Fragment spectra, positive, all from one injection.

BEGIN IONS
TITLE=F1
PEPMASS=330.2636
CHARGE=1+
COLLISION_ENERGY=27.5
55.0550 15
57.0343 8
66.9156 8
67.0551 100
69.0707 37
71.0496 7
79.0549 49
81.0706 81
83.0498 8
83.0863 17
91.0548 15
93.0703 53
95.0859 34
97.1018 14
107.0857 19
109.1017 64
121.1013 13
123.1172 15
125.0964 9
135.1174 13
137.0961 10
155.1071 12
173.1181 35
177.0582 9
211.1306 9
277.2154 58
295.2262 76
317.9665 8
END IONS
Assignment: Peaks explained: 295.2262 C18H31O3+, 277.2154 C18H29O2+, 109.1017 C8H13+, 93.0703 C7H9+, 81.0706 C6H9+, 67.0551 C5H7+. Ion C18H36NO4+, likely [M+NH4]+ of C18H32O4; structure open. Confidence 0.94.

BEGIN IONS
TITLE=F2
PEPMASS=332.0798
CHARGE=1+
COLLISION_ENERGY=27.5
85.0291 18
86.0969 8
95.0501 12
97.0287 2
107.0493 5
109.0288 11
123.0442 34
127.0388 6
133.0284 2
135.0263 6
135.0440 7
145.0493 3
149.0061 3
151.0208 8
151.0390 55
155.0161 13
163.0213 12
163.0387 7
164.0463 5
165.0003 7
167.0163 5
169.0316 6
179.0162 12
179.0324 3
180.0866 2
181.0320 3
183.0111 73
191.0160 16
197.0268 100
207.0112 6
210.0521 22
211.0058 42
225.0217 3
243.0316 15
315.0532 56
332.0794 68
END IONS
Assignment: The ion is C13H18NO7S+. Confidence 0.96.

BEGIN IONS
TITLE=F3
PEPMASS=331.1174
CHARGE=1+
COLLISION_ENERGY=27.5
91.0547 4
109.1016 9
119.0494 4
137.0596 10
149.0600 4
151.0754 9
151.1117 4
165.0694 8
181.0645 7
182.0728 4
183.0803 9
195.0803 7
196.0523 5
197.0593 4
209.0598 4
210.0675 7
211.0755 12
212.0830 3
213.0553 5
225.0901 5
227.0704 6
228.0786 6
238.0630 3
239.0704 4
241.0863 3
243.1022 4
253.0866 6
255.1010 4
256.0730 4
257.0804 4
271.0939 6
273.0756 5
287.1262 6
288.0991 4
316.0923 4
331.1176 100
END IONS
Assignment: Ion C18H19O6+, likely [M+H]+ of C18H18O6; structure open. Confidence 0.79.
Structure candidates for C18H18O6 [M+H]+, most likely first: COc1c2c(c(C=O)c3c(COC(C)=O)coc13)C(C)C(O)C=C2, p=0.18 | none of these, p=0.82

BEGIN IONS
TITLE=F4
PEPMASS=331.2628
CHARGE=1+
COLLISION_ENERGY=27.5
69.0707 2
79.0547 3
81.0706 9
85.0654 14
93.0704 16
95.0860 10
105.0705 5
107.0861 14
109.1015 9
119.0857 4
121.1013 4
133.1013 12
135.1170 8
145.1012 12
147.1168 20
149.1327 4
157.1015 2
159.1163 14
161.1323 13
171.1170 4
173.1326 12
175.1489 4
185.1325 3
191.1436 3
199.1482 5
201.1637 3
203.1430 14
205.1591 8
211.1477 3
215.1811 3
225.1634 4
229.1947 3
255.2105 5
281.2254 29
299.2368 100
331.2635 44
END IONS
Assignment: Assigned ions: 299.2368 C21H31O+, 281.2254 C21H29+, 147.1168 C11H15+, 93.0704 C7H9+. Ion C22H35O2+, likely [M+H]+ of C22H34O2; structure open. Confidence 0.88.
Structure candidates for C22H34O2 [M+H]+, most likely first: COC1CCC2(C)C(=CCC3C2CCC2(C)C(C(C)=O)CCC32)C1, p=0.05 | COCC1CCC2=C3CCC4(C)C(C(C)=O)CCC4C3CCC2C1, p=0.05 | none of these, p=0.90

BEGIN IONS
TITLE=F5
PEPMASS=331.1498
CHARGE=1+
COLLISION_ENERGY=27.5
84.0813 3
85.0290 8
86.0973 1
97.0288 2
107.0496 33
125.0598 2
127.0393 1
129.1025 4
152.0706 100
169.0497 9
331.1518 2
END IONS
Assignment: Ion C14H23N2O7+, likely [M+NH4]+ of C14H19NO7; structure open. Confidence 0.93.
Structure candidates for C14H19NO7 [M+NH4]+, most likely first: NC(=O)Cc1ccc(OC2OC(CO)C(O)C(O)C2O)cc1 (in silico), p=0.16 | none of these, p=0.84

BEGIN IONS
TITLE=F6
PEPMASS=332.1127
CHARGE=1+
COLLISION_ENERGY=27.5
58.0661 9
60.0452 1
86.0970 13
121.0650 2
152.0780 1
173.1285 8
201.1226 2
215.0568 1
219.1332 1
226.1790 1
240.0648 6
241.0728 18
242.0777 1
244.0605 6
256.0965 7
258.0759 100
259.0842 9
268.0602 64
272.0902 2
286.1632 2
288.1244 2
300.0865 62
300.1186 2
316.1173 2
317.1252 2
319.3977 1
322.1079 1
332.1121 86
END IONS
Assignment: Main product ions: 300.0865 C16H14NO5+, 268.0602 C15H10NO4+, 258.0759 C14H12NO4+. Ion C17H18NO6+, likely [M+H]+ of C17H17NO6; structure open. Confidence 0.92.

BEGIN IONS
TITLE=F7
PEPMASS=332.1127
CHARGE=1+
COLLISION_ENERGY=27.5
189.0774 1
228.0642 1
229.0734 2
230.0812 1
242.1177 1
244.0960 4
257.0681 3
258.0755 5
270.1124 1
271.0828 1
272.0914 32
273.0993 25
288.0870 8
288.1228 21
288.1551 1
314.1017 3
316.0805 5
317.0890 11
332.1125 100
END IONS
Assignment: Peaks explained: 316.0805 C16H14NO6+, 288.1228 C16H18NO4+, 288.0870 C15H14NO5+, 272.0914 C15H14NO4+, 258.0755 C14H12NO4+, 244.0960 C14H14NO3+. Ion C17H18NO6+, likely [M+H]+ of C17H17NO6; structure open. Confidence 0.86.

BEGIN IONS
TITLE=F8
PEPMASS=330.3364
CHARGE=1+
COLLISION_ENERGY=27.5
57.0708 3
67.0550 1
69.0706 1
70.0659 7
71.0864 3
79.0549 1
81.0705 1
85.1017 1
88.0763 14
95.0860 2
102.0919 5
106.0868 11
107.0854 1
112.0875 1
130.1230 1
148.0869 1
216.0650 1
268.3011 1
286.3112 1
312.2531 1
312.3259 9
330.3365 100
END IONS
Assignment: Fragment formulas: 312.3259 C20H42NO+, 106.0868 C4H12NO2+, 88.0763 C4H10NO+, 70.0659 C4H8N+. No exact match. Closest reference: Lauryldiethanolamine, CCCCCCCCCCCCN(CCO)CCO ([M+H]+ 274.2741), shifted by +56.0626 (+C4H8). So [M+H]+ of C20H43NO2. Reads as C4H8 more (longer chain). The link is tentative.

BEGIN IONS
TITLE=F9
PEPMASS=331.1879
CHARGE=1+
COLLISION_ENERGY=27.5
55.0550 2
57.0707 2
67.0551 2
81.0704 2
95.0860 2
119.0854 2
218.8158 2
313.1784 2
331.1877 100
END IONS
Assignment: Ion C18H28NaO4+, likely [M+Na]+ of C18H28O4; structure open. Confidence 0.97.

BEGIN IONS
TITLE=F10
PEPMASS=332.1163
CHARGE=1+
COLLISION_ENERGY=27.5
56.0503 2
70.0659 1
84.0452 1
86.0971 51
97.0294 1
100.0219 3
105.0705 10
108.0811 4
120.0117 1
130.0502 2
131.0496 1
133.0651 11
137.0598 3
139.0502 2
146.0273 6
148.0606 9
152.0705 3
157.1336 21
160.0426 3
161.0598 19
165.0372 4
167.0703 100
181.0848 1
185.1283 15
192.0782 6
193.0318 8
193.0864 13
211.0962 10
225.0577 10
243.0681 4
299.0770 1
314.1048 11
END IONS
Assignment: Ion C14H22NO6S+, likely [M+H]+ of C14H21NO6S; structure open. Confidence 0.97.

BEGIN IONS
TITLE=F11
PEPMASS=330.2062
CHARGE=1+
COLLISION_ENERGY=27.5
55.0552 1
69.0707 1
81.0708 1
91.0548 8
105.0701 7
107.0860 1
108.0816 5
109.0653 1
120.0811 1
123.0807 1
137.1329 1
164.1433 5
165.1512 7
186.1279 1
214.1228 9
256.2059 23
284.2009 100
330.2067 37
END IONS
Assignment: Peaks explained: 284.2009 C19H26NO+, 256.2059 C18H26N+, 214.1228 C14H16NO+, 91.0548 C7H7+. Ion C20H28NO3+, likely [M+H]+ of C20H27NO3; structure open. Confidence 0.74.

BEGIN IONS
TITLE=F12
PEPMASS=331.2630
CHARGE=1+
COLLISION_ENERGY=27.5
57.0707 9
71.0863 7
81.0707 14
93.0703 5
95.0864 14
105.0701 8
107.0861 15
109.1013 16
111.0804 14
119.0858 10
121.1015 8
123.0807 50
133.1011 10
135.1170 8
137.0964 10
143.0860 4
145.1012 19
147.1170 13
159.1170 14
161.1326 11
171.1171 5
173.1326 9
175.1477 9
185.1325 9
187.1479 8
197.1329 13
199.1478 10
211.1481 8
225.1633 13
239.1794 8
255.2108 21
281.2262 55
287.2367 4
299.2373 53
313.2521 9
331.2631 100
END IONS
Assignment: Ion C22H35O2+, likely [M+H]+ of C22H34O2; structure open. Confidence 0.86.
Structure candidates for C22H34O2 [M+H]+, most likely first: COC1CCC2(C)C(=CCC3C2CCC2(C)C(C(C)=O)CCC32)C1, p=0.05 | COCC1CCC2=C3CCC4(C)C(C(C)=O)CCC4C3CCC2C1, p=0.05 | none of these, p=0.90

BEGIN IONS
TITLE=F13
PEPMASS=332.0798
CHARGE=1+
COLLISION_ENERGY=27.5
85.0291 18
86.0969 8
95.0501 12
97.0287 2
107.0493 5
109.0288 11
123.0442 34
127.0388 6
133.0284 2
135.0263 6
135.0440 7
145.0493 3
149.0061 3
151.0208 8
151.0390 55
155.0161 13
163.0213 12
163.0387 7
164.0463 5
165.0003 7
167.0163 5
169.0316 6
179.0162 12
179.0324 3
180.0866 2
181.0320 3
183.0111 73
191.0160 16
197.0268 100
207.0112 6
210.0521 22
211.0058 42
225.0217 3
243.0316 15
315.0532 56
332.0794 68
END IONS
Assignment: The ion is C13H18NO7S+. Confidence 0.96.

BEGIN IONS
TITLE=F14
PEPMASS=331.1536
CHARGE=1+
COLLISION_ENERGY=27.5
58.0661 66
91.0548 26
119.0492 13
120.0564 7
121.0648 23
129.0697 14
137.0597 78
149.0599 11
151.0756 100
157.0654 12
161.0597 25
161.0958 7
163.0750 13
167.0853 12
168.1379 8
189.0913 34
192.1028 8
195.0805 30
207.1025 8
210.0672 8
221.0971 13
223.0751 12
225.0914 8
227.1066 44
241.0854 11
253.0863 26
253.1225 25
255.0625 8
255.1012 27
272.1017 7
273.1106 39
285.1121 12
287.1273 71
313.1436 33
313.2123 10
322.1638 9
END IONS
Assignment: Ion C19H23O5+, likely [M+H]+ of C19H22O5; structure open. Confidence 0.90.

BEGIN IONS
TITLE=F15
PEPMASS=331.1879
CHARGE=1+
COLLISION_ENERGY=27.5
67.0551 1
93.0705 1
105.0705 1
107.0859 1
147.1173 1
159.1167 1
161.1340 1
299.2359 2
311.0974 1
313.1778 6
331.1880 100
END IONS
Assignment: Ion C18H28NaO4+, likely [M+Na]+ of C18H28O4; structure open. Confidence 0.96.
Structure candidates for C18H28O4 [M+Na]+, most likely first: CCCCCC1C=CC(=O)C1C=CC(O)CCCCC(=O)O, p=0.30 | CCC(O)C1CC1C1CC2OC2C1C=CCCCCC(=O)O, p=0.05 | CCCCCC1=C(C=CC(O)CCCCC(=O)O)CCC1=O, p=0.04 | CCC(O)C=CC1CCC(=O)C1CC=CCCCCC(=O)O, p=0.04 | none of these, p=0.57

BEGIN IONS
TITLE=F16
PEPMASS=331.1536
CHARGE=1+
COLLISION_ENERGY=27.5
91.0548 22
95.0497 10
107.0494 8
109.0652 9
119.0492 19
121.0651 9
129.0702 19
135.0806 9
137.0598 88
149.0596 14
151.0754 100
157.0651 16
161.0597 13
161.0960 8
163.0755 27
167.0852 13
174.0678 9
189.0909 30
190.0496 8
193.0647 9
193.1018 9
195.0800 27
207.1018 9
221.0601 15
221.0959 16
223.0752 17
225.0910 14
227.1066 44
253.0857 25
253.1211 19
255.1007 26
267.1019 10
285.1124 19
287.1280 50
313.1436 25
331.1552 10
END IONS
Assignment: The ion is C19H23O5+. Confidence 1.00.

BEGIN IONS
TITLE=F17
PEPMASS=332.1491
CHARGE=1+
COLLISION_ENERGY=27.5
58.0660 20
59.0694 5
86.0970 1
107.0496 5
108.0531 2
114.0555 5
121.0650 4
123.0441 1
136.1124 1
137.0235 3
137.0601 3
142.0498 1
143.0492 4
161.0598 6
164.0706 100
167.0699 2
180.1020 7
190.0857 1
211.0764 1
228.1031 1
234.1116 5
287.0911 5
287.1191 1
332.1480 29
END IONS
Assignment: Fragment formulas: 180.1020 C10H14NO2+, 164.0706 C9H10NO2+, 161.0598 C10H9O2+, 114.0555 C5H8NO2+, 107.0496 C7H7O+, 58.0660 C3H8N+. The ion is C18H22NO5+. Confidence 0.99.
Structure candidates for C18H21NO5 [M+H]+, most likely first: COc1cc(C2NCCc3cc(O)c(O)cc32)cc(OC)c1OC, p=0.17 | COc1cc(CC2NCCc3cc(O)c(O)cc32)cc(OC)c1O (in silico), p=0.08 | Protokylol, CC(Cc1ccc2c(c1)OCO2)NCC(O)c1ccc(O)c(O)c1, p=0.04 | none of these, p=0.71

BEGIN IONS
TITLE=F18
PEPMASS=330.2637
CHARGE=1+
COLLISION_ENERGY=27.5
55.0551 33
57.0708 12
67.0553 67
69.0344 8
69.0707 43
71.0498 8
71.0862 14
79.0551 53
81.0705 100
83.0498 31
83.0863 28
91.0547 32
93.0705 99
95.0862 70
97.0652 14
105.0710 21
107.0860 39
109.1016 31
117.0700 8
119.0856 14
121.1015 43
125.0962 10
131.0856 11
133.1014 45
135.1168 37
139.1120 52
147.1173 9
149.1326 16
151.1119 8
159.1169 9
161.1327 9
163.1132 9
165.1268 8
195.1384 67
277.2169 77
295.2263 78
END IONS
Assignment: Assigned ions: 93.0705 C7H9+, 81.0705 C6H9+. Ion C18H36NO4+, likely [M+NH4]+ of C18H32O4; structure open. Confidence 0.83.

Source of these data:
Species named by the depositors: Coptis chinensis
Instrument: Q Exactive
Title: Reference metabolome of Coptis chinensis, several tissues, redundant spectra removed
